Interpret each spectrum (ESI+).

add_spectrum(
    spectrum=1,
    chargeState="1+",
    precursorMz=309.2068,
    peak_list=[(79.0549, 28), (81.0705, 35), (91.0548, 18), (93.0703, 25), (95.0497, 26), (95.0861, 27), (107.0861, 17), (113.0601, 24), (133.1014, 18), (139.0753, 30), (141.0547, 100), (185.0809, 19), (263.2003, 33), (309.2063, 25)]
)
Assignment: The ion is C18H29O4+. Confidence 0.99. Eluted at 359 s.

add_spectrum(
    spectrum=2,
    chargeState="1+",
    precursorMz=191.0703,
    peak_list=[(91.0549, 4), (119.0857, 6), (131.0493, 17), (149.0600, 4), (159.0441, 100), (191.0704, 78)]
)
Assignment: The ion is C11H11O3+. Confidence 1.00. Eluted at 366 s.

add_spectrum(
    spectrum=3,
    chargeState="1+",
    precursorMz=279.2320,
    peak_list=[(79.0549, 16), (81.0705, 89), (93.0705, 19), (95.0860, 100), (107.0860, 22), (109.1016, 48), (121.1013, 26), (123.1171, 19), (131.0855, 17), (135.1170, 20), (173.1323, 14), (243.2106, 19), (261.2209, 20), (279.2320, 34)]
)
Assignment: FA 18:3, C18H30O2, [M+H]+ (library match). Double-bond position and branching are not determined. Eluted at 367 s.

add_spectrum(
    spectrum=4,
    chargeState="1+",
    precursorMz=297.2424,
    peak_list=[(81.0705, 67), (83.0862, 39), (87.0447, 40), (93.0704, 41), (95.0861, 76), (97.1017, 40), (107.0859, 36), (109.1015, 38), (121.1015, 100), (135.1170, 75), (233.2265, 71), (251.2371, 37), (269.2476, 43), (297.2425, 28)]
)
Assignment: The ion is C18H33O3+. Confidence 0.99. Eluted at 368 s.

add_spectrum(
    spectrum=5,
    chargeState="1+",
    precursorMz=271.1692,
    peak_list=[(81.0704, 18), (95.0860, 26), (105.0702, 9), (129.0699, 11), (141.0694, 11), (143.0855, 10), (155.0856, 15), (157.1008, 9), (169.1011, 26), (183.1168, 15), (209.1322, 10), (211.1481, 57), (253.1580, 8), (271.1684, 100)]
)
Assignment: The ion is C18H23O2+. Confidence 1.00. Eluted at 371 s.

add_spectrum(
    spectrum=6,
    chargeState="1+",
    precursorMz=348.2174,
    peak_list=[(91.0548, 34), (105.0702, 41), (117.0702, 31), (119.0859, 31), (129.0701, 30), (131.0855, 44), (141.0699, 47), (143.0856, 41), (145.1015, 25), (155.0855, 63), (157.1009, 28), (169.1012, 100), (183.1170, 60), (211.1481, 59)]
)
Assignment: The ion is C20H30NO4+. Confidence 1.00. Eluted at 371 s.

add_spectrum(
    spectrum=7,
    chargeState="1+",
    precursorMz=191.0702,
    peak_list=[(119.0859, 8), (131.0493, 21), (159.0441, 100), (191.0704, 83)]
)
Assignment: The ion is C11H11O3+. Confidence 1.00. Eluted at 374 s.

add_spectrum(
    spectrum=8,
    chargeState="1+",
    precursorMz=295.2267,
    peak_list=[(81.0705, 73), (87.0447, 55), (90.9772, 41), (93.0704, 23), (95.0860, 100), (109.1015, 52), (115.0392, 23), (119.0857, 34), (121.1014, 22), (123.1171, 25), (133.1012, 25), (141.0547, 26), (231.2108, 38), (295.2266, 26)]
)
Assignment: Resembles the [M+H-H2O]+ spectrum of FA 18:2 (m/z 263.2369); the precursor differs by +O2. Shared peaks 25, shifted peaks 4. That gives C18H31O3+. The scaffold is a hypothesis. Eluted at 378 s.

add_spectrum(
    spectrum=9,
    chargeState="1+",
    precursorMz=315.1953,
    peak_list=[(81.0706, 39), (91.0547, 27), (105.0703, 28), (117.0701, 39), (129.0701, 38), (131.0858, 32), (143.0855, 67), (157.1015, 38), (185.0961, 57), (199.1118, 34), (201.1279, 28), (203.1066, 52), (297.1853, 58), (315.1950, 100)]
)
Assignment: The ion is C20H27O3+. Confidence 1.00. Eluted at 378 s.

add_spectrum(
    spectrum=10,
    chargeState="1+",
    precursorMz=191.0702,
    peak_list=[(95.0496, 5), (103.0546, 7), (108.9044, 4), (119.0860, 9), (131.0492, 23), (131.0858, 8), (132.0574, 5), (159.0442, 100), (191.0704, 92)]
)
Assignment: The ion is C11H11O3+. Confidence 1.00. Eluted at 379 s.

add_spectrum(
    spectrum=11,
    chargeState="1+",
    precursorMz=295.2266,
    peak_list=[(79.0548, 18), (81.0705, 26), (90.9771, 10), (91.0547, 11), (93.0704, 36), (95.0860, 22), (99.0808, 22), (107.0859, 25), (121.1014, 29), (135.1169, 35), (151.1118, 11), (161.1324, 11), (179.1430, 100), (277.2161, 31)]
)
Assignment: C18H30O3, seen as [M+H]+: FA 18:3;O. Only the carbons, unsaturation and extra oxygens of the chain are known. Eluted at 384 s.

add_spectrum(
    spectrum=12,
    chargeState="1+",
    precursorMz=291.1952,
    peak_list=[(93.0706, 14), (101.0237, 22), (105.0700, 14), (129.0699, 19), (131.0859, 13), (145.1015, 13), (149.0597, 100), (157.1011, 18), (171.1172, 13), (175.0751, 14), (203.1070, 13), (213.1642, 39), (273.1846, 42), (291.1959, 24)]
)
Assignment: The ion is C18H27O3+. Confidence 1.00. Eluted at 384 s.

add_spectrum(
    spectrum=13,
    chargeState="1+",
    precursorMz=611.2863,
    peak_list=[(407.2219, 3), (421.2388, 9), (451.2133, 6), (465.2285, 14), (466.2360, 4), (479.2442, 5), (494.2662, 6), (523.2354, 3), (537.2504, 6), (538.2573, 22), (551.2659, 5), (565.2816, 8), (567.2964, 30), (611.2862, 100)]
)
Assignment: C35H39N4O6+; most likely C35H38N4O6 as [M+H]+. No structure assigned. Confidence 0.97. Eluted at 386 s.
Possible structures for C35H38N4O6 [M+H]+ (probability): 0.06 CCC1=C(C)C2=NC1=CC1=NC(=C(CC(=O)OC)C3=NC(=CC4=NC(=C2)C(CC)=C4C)C(C)C3CCC(=O)O)C(C(=O)O)=C1C (in silico); 0.06 CCC1c2cc3[nH]c4c(c3C)C(=O)C(C(=O)O)c4c3nc(cc4[nH]c(cc(n2)C1C)c(C(C)=O)c4C)C(C)C3CCC(=O)OC; 0.88 other

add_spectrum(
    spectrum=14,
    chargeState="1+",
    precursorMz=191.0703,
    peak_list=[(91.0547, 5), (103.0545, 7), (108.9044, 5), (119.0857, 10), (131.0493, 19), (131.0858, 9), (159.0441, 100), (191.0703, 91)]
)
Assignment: The ion is C11H11O3+. Confidence 1.00. Eluted at 387 s.

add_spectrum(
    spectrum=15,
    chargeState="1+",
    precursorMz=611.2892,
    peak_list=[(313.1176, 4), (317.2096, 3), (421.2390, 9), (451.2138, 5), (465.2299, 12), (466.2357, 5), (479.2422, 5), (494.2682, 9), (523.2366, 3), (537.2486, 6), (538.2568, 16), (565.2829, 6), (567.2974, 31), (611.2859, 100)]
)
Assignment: C35H39N4O6+; most likely C35H38N4O6 as [M+H]+. No structure assigned. Confidence 0.95. Eluted at 390 s.
Possible structures for C35H38N4O6 [M+H]+ (probability): 0.06 CCC1=C(C)C2=NC1=CC1=NC(=C(CC(=O)OC)C3=NC(=CC4=NC(=C2)C(CC)=C4C)C(C)C3CCC(=O)O)C(C(=O)O)=C1C (in silico); 0.06 CCC1c2cc3[nH]c4c(c3C)C(=O)C(C(=O)O)c4c3nc(cc4[nH]c(cc(n2)C1C)c(C(C)=O)c4C)C(C)C3CCC(=O)OC; 0.88 other

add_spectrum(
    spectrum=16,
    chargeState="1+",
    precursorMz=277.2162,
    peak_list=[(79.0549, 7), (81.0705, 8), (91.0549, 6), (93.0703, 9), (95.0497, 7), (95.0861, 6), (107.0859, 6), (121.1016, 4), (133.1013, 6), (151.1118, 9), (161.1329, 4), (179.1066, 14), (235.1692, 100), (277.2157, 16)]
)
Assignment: The ion is C18H29O2+. Confidence 1.00. Eluted at 391 s.

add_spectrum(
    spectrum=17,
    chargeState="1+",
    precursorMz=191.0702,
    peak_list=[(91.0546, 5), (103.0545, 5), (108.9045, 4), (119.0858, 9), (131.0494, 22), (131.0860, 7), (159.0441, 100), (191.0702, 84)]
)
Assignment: The ion is C11H11O3+. Confidence 1.00. Eluted at 393 s.

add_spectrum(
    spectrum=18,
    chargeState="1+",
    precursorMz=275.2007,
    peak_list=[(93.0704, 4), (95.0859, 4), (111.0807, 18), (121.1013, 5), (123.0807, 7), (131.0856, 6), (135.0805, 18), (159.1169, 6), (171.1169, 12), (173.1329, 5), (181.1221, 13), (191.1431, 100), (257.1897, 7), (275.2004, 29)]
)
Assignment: The ion is C18H27O2+. Confidence 1.00. Eluted at 397 s.

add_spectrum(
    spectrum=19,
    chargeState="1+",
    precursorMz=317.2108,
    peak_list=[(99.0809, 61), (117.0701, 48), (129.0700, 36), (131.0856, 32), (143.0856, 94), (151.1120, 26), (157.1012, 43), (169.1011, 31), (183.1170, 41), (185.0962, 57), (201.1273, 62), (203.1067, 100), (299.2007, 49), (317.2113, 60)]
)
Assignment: The ion is C20H29O3+. Confidence 1.00. Eluted at 402 s.

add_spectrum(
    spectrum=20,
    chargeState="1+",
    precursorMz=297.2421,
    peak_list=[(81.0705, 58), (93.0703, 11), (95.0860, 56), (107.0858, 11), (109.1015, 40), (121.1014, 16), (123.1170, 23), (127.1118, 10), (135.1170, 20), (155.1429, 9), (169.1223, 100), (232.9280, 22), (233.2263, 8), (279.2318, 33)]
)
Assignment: The ion is C18H33O3+. Confidence 1.00. Eluted at 410 s.

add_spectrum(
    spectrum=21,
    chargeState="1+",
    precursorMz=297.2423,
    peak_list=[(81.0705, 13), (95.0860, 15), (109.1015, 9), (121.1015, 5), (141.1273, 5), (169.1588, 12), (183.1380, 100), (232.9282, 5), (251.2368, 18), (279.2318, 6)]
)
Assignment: The ion is C18H33O3+. Confidence 0.99. Eluted at 415 s.

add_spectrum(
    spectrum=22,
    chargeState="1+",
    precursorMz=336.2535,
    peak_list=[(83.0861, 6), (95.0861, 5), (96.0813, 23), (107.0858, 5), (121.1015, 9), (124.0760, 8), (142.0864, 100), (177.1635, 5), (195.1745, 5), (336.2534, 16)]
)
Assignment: The ion is C20H34NO3+. Confidence 0.99. Eluted at 417 s.

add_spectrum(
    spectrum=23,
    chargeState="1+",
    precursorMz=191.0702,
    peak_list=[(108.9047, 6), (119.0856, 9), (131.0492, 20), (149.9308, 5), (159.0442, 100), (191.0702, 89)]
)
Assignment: The ion is C11H11O3+. Confidence 1.00. Eluted at 421 s.

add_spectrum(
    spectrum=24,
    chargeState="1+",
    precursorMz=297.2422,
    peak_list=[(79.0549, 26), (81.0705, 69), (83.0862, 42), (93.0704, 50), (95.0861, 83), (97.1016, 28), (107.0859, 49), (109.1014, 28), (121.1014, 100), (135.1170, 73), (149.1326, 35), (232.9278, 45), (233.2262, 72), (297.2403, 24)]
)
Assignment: The ion is C18H33O3+. Confidence 0.99. Eluted at 423 s.

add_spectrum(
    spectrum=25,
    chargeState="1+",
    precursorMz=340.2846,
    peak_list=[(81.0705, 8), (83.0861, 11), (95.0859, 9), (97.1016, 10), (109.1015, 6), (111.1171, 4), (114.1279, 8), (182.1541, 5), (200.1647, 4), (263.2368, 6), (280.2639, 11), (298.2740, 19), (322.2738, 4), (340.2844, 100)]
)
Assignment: The ion is C20H38NO3+. Confidence 1.00. Eluted at 444 s.

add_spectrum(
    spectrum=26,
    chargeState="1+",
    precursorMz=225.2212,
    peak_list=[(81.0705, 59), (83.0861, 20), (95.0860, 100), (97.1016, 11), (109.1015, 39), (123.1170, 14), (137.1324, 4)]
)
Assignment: The ion is C15H29O+. Confidence 1.00. Eluted at 449 s.

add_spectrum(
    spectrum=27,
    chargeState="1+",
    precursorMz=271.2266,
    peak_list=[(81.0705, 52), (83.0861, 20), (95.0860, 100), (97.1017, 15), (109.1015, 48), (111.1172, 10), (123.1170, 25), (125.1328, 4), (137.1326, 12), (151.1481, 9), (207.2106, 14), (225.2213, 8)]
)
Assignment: C16H31O3+; most likely C16H30O3 as [M+H]+. No structure assigned. Confidence 0.86. Eluted at 449 s.

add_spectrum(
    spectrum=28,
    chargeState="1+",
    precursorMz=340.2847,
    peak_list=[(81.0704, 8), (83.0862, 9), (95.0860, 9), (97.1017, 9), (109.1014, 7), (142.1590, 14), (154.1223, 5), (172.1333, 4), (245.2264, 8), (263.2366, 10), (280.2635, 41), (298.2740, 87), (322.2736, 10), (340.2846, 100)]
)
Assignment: The ion is C20H38NO3+. Confidence 0.99. Eluted at 455 s.

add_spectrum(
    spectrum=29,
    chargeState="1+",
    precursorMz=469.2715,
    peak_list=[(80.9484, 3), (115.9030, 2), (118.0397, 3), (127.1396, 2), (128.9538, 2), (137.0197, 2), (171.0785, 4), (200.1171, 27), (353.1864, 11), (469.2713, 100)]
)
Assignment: Unassigned. Eluted at 506 s.

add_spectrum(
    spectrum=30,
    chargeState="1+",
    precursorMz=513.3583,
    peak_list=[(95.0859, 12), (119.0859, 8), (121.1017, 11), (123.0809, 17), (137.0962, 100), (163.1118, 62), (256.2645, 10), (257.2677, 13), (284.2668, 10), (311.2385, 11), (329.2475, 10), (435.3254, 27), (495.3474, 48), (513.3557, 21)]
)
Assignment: The ion is C32H49O5+. Confidence 1.00. Eluted at 531 s.

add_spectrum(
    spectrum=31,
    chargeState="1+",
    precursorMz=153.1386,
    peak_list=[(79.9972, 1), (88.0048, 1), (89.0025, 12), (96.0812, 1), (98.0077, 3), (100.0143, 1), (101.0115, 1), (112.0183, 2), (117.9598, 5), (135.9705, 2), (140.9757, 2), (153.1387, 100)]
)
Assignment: Unassigned. Eluted at 539 s.

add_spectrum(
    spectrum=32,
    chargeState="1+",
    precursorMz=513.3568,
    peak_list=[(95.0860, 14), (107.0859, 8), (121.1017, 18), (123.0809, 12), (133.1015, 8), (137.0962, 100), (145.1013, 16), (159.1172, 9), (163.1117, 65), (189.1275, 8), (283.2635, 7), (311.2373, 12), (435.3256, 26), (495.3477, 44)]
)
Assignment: The ion is C32H49O5+. Confidence 1.00. Eluted at 544 s.

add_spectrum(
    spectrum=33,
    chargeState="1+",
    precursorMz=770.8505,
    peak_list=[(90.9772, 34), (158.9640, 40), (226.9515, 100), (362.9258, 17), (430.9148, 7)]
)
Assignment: Unknown. Eluted at 555 s.

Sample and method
Species: Stachytarpheta cayennensis
MS platform: Q Exactive
This injection: material: plant; extract: methanol-water (4:1); latitude and longitude as deposited: 21.64 N, 158.07 W; method: C18 reverse phase, positive mode, Q Exactive
Data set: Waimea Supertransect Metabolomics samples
Tags: Hawaii, Waimea Supertransect, water (DOM), soil/sediment, insects, plant
